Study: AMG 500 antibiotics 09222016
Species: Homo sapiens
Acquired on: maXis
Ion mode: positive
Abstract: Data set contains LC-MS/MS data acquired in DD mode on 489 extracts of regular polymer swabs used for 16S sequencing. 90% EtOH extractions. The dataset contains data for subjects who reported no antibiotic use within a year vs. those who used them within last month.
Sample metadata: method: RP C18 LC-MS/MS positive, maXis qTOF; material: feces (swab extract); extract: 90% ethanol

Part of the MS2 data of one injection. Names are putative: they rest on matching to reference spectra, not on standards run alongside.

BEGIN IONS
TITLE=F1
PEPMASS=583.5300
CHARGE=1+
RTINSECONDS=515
299.2590 100 C18H35O3+
265.2542 87 C18H33O+
283.2645 80 C18H35O2+
247.2434 28 C18H31+
524.5040 18
300.2634 17
83.0866 17 C6H11+
95.0861 15 C7H11+
284.2686 13
266.2580 13
81.0701 13 C6H9+
566.5194 11
149.1331 11 C11H17+
123.1168 11 C9H15+
85.1018 11 C6H13+
97.1023 11 C7H13+
281.2489 11 C18H33O2+
141.1292 10 C9H17O+
END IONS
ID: C36H71O5+; most likely C36H70O5 as [M+H]+. No structure assigned. Confidence 0.96.
Candidates for C36H70O5 [M+H]+, with the chance of each: 12-(12-hydroxyoctadecanoyloxy)octadecanoic acid, CCCCCCC(O)CCCCCCCCCCC(=O)OC(CCCCCC)CCCCCCCCCCC(=O)O: 0.07; 12-(7-hydroxyoctadecanoyloxy)octadecanoic acid, CCCCCCCCCCCC(O)CCCCCC(=O)OC(CCCCCC)CCCCCCCCCCC(=O)O: 0.05; 18-(18-hydroxyoctadecanoyloxy)octadecanoic acid, O=C(O)CCCCCCCCCCCCCCCCCOC(=O)CCCCCCCCCCCCCCCCCO: 0.03; not listed: 0.85

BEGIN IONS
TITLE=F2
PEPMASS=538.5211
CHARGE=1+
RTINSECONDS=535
520.5095 100 C34H66NO2+ loss of H2O
264.2692 48 C18H34N+
538.5194 32 precursor
521.5129 26
270.2787 23
252.2688 17 C17H34N+
268.2646 14 C17H34NO+
296.2939 11
265.2732 10
282.2828 9 C18H36NO+
288.2896 9 C17H38NO2+
502.4974 8
81.0706 8 C6H9+
271.2835 6
240.2706 6 C16H34N+
109.1015 6 C8H13+
522.5190 5
242.2499 5 C15H32NO+
END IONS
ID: Lipid: Cer 18:1;O2/16:0 (C34H67NO3, [M+H]+).

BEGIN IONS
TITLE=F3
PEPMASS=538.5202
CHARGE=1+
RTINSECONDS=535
520.5095 100 C34H66NO2+ loss of H2O
264.2698 64 C18H34N+
538.5196 42 precursor
521.5115 37
270.2789 30 C17H36NO+
282.2806 18 C18H36NO+
268.2643 17 C17H34NO+
265.2725 14
252.2692 14 C17H34N+
296.2950 11 C19H38NO+
502.5005 10 C34H64NO+ loss of 2 H2O
288.2886 8
95.0866 7 C7H11+
522.5176 7
81.0720 5
271.2811 5
253.2725 5
242.2517 4
END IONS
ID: Cer 18:1;O2/16:0, C34H67NO3, [M+H]+; ceramide by its class-specific fragments.

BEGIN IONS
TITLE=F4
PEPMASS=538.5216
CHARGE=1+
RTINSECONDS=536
520.5101 100 C34H66NO2+ loss of H2O
264.2695 69 C18H34N+
538.5200 40 precursor
521.5132 31
270.2812 19 C17H36NO+
252.2688 16 C17H34N+
268.2627 12
265.2737 11
282.2804 11 C18H36NO+
502.5008 10 C34H64NO+ loss of 2 H2O
522.5191 8
296.2962 7 C19H38NO+
288.2914 7 C17H38NO2+
314.3099 6
240.2685 6 C16H34N+
242.2486 5 C15H32NO+
95.0865 5 C7H11+
253.2764 5
END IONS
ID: [M+H]+ of Cer 18:1;O2/16:0, C34H67NO3 (rule-based lipid annotation).

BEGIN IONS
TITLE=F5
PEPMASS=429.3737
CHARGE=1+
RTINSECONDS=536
429.3750 100 precursor
165.0919 81 C10H13O2+
163.1119 16 C11H15O+
205.1208 15
166.0954 13
191.1108 9
149.0978 9 C10H13O+
135.0807 8 C9H11O+
177.0933 7 C11H13O2+
139.0764 7 C8H11O2+
275.2061 7
411.3580 6
173.1377 6
95.0861 6 C7H11+
233.1509 5
219.1384 5 C14H19O2+
345.2928 4
401.3393 4
END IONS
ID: Ion formula C29H49O2+; adduct and structure open. Class: Prenol lipids. Confidence 0.98.
Candidates for C29H48O2 [M+H]+, with the chance of each: Cc1c(C)c2c(c(C)c1O)CCC(C)(C=CCC(C)CCCC(C)CCCC(C)C)O2: 0.26; not listed: 0.74

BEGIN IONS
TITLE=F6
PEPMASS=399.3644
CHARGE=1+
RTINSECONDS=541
399.3638 100 precursor
97.0661 23 C6H9O+
109.0658 15 C7H9O+
81.0695 8 C6H9+
95.0852 6 C7H11+
381.3549 6 C28H45+ loss of H2O
271.2419 5 C20H31+
83.0518 4
213.1674 4
123.0829 4
79.0545 4 C6H7+
177.1273 4 C12H17O+
83.0862 4 C6H11+
119.0917 4
147.1176 4 C11H15+
145.1013 3 C11H13+
91.0544 3 C7H7+
233.0948 3
END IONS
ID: Ion formula C28H47O+; adduct and structure open. Class: Steroids and steroid derivatives. Confidence 0.97.

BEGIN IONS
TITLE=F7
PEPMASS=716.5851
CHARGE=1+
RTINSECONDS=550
414.3025 100 C26H40NO3+
415.3044 29
339.2683 25 C24H35O+
147.1205 7
135.1187 7 C10H15+
215.1850 7
199.1511 7
416.3076 7
145.1036 7
187.1482 6 C14H19+
229.1613 6 C16H21O+
158.0810 6 C7H12NO3+
119.0854 6 C9H11+
107.0872 5 C8H11+
227.2076 5
321.2545 5
175.1460 4
211.1468 4
END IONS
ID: C44H78NO6+; most likely C44H77NO6 as [M+H]+. No structure assigned. Class: Steroids and steroid derivatives. Confidence 0.93.
Candidates for C44H77NO6 [M+H]+, with the chance of each: CCCCCCCCCCCCCCCCCC(=O)OC1CCC2(C)C(CCC3C2CC(O)C2(C)C(C(C)CCC(=O)NCC(=O)O)CCC32)C1: 0.48; not listed: 0.52

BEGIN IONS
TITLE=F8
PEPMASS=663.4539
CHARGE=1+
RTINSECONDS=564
663.4550 100 precursor
607.3889 81
439.2039 60 C26H32O4P+
495.2657 57 C30H40O4P+
383.1408 50 C22H24O4P+
608.3972 42
551.3279 36 C34H48O4P+
327.0764 33
440.2080 30
552.3335 18
496.2663 16
384.1461 12
251.0453 10
328.0829 10
147.1167 6
497.2675 6
363.1793 5
609.3995 5
END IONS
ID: C42H63O4P, seen as [M+H]+. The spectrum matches Tris(2,4-di-tert-butylphenyl)phosphate, CC(C)(C)c1ccc(OP(=O)(Oc2ccc(C(C)(C)C)cc2C(C)(C)C)Oc2ccc(C(C)(C)C)cc2C(C)(C)C)c(C(C)(C)C)c1 (MSI level 2). Class: Organic acids and derivatives / Organic phosphoric acids and derivatives.

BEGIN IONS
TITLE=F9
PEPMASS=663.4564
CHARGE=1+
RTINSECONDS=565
439.2039 100 C26H32O4P+
607.3949 88 C38H56O4P+ loss of C4H8
663.4551 79 precursor
495.2663 65 C30H40O4P+
383.1420 46 C22H24O4P+
608.3935 43
551.3300 38 C34H48O4P+
327.0788 37 C18H16O4P+
440.2018 25
384.1474 18
496.2760 16 C30H41O4P+•
552.3331 13
251.0514 12
147.1189 9
363.1731 8
307.1180 7
328.0829 7
262.2494 6
END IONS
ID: [M+H]+ of C42H63O4P. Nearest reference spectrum Tris(2,4-di-tert-butylphenyl)phosphate, CC(C)(C)c1ccc(OP(=O)(Oc2ccc(C(C)(C)C)cc2C(C)(C)C)Oc2ccc(C(C)(C)C)cc2C(C)(C)C)c(C(C)(C)C)c1; the fit is partial, so an isomer is as likely.

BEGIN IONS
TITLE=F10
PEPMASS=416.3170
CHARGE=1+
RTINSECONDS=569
416.3165 100 precursor
341.2865 71 C24H37O+ loss of C2H5NO2
76.0408 50 C2H6NO2+
323.2731 30 C24H35+ loss of C2H7NO3
133.1036 17
135.1214 16
105.0704 15 C8H9+
227.1723 11
121.1021 10 C9H13+
122.1058 10
149.1252 10
343.2854 9
294.2187 8 C18H30O3+•
145.1052 8
108.0885 8
91.0544 8 C7H7+
107.0797 7
259.2232 7
END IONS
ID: Ion formula C26H42NO3+; adduct and structure open. Class: Steroids and steroid derivatives. Confidence 0.99.

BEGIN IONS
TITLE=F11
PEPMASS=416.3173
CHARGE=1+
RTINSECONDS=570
416.3152 100 precursor
76.0394 45 C2H6NO2+
341.2868 38 C24H37O+ loss of C2H5NO2
323.2772 20 C24H35+ loss of C2H7NO3
135.1175 16 C10H15+
324.2790 15
121.1052 12
158.0838 12
240.1595 11 C13H22NO3+
93.0717 7
85.0641 6
189.1634 6
342.2812 6 C23H36NO+ loss of C3H6O2
95.0813 6
123.1199 6
163.1470 6
205.1639 6
91.0544 6 C7H7+
END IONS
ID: Ion formula C26H42NO3+; adduct and structure open. Class: Steroids and steroid derivatives. Confidence 0.99.

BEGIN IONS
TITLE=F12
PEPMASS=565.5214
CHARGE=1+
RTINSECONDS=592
265.2530 100 C18H33O+
247.2444 26 C18H31+
266.2566 22
283.2659 21 C18H35O2+
529.4968 17
95.0862 11 C7H11+
81.0711 10 C6H9+
282.2839 10
135.1203 9
101.0606 9 C5H9O2+
85.1014 8 C6H13+
121.1025 8 C9H13+
195.1771 8
97.0670 7
547.5010 7
83.0840 7
209.1956 6
115.0756 5 C6H11O2+
END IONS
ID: Ion formula C36H69O4+; adduct and structure open. Confidence 1.00.

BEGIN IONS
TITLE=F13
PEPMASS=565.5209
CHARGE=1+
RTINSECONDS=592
265.2548 100 C18H33O+
247.2430 25 C18H31+
121.1022 16 C9H13+
266.2575 14
111.1173 12 C8H15+
85.1043 9
157.1237 9 C9H17O2+
550.5646 9
149.1335 8 C11H17+
167.1435 7 C11H19O+
107.0839 7
165.1652 7 C12H21+
135.1195 6
95.0851 6 C7H11+
139.1126 6 C9H15O+
195.1813 6
163.1490 6 C12H19+
284.2693 6
END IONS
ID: Ion formula C36H69O4+; adduct and structure open. Class: Fatty Acyls. Confidence 1.00.

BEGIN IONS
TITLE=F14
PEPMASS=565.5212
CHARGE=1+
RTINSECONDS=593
265.2529 100 C18H33O+
283.2662 23 C18H35O2+
247.2437 20 C18H31+
529.5012 16 C36H65O2+ loss of 2 H2O
266.2562 14
135.1164 10
83.0852 9 C6H11+
85.1011 9 C6H13+
111.1183 8 C8H15+
123.1179 8 C9H15+
125.0987 8
163.1507 7
97.0679 6
167.1475 6
284.2754 6
149.1342 6 C11H17+
81.0703 6 C6H9+
153.1259 6
END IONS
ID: Ion formula C36H69O4+; adduct and structure open. Class: Fatty Acyls. Confidence 1.00.

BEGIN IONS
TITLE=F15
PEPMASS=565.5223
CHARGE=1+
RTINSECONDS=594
265.2546 100 C18H33O+
529.4927 24
247.2431 22 C18H31+
283.2665 21 C18H35O2+
135.1177 19 C10H15+
83.0860 13 C6H11+
81.0709 12 C6H9+
149.1371 11
109.1016 11 C8H13+
530.5070 10
213.1851 9 C13H25O2+
151.1514 9
266.2621 8
115.0769 8 C6H11O2+
107.0864 7 C8H11+
181.1572 7
111.1194 7
95.0860 6 C7H11+
END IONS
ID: Ion formula C36H69O4+; adduct and structure open. Class: Fatty Acyls. Confidence 1.00.

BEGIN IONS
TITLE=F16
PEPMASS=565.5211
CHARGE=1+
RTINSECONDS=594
265.2539 100 C18H33O+
283.2659 39 C18H35O2+
247.2418 21 C18H31+
95.0869 18 C7H11+
83.0871 17 C6H11+
135.1177 17 C10H15+
266.2643 16
97.1008 15 C7H13+
109.1027 13 C8H13+
81.0700 13 C6H9+
111.0823 12 C7H11O+
121.1025 12 C9H13+
547.5177 10
167.1471 9
529.4982 8 C36H65O2+ loss of 2 H2O
85.1046 8
153.1285 7 C10H17O+
530.4985 7
END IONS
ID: Ion formula C36H69O4+; adduct and structure open. Confidence 1.00.

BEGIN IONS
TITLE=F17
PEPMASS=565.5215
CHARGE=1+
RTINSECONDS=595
265.2532 100 C18H33O+
283.2655 48 C18H35O2+
167.1446 34 C11H19O+
135.1171 32 C10H15+
529.5017 30 C36H65O2+ loss of 2 H2O
81.0705 28 C6H9+
85.1016 26 C6H13+
266.2536 25
227.2014 23 C14H27O2+
247.2478 23
149.1385 20
121.1017 20 C9H13+
213.1900 19
199.1676 18
97.1014 18 C7H13+
83.0856 15 C6H11+
195.1752 15 C13H23O+
143.1048 14
END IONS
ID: Ion formula C36H69O4+; adduct and structure open. Class: Fatty Acyls. Confidence 1.00.

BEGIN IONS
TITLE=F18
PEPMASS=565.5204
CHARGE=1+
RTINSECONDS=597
265.2533 100 C18H33O+
247.2409 22
283.2641 21 C18H35O2+
81.0700 19 C6H9+
529.4988 17 C36H65O2+ loss of 2 H2O
248.2468 12
121.1042 12
157.1225 11 C9H17O2+
139.1131 11 C9H15O+
266.2593 8
135.1171 8 C10H15+
111.0788 8
195.1757 8 C13H23O+
109.0990 7
95.0865 7 C7H11+
547.5099 7 C36H67O3+ loss of H2O
143.1077 7 C8H15O2+
550.5471 6
END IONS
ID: Ion formula C36H69O4+; adduct and structure open. Class: Fatty Acyls. Confidence 1.00.

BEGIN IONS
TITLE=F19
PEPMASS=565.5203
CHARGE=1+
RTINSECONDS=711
265.2531 100 C18H33O+
247.2422 34 C18H31+
83.0856 26 C6H11+
266.2545 23
95.0866 22 C7H11+
311.2937 13
125.0974 13 C8H13O+
283.2629 12 C18H35O2+
181.1599 12 C12H21O+
195.1764 11 C13H23O+
121.1034 11
109.1005 10
282.2759 10
199.1706 10 C12H23O2+
209.1904 10 C14H25O+
149.1349 9
83.0512 9
129.0919 9 C7H13O2+
END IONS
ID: Ion formula C36H69O4+; adduct and structure open. Class: Fatty Acyls. Confidence 1.00.

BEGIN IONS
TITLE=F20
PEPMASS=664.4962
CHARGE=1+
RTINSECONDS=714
523.4732 100 C33H63O4+
524.4778 38
85.1029 17 C6H13+
299.2564 11
382.3546 10
109.1064 8
383.1400 7
123.1178 7 C9H15+
524.4325 7 C31H58NO5+
199.1452 7
522.5276 7 C34H68NO2+
211.2044 6
98.9838 6 H4O4P+
452.3862 6 C24H55NO4P+
662.5789 6
172.9571 6
254.2413 6
97.0994 6
END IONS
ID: Level 3: PE 30:0 | C35H70NO8P | [M+H]+.

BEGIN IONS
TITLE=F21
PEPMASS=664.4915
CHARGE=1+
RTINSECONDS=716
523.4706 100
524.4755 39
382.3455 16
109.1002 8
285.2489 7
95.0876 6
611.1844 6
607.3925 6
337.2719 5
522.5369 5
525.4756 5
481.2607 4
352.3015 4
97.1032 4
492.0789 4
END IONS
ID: [M+H]+ of PE 30:0, C35H70NO8P (rule-based lipid annotation).

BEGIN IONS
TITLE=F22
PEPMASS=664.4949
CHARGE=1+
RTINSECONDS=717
523.4755 100 C33H63O4+
524.4782 33
95.0883 14
109.0993 10
382.3583 7
522.5186 7
520.5010 6
525.4700 5
254.2547 5
280.2998 5 C19H38N+
661.4688 5
END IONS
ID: PE 30:0, C35H70NO8P, [M+H]+; phosphatidylethanolamine by its class-specific fragments.

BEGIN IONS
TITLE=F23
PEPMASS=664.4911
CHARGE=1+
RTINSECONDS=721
523.4738 100 C33H63O4+
524.4774 39
254.2492 12 C16H32NO+
97.1011 9 C7H13+
664.4919 7
109.1003 6
382.3453 6
253.1352 6
525.4865 6
279.9030 5
522.5310 5 C34H68NO2+
246.1302 4 C18H16N+
173.1340 4 C13H17+
313.2758 4 C19H37O3+
383.3516 4 C24H47O3+
450.2673 4 C21H41NO7P+
661.4807 4
END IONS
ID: Level 3: PE 30:0 | C35H70NO8P | [M+H]+.

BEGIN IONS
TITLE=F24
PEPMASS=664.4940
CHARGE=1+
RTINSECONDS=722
523.4725 100 C33H63O4+
524.4737 21
85.1004 10
525.4780 6
522.5215 6
95.0864 6 C7H11+
661.4856 5
662.5895 5
524.4077 4 C27H59NO6P+
END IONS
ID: Lipid: PE 30:0 (C35H70NO8P, [M+H]+).
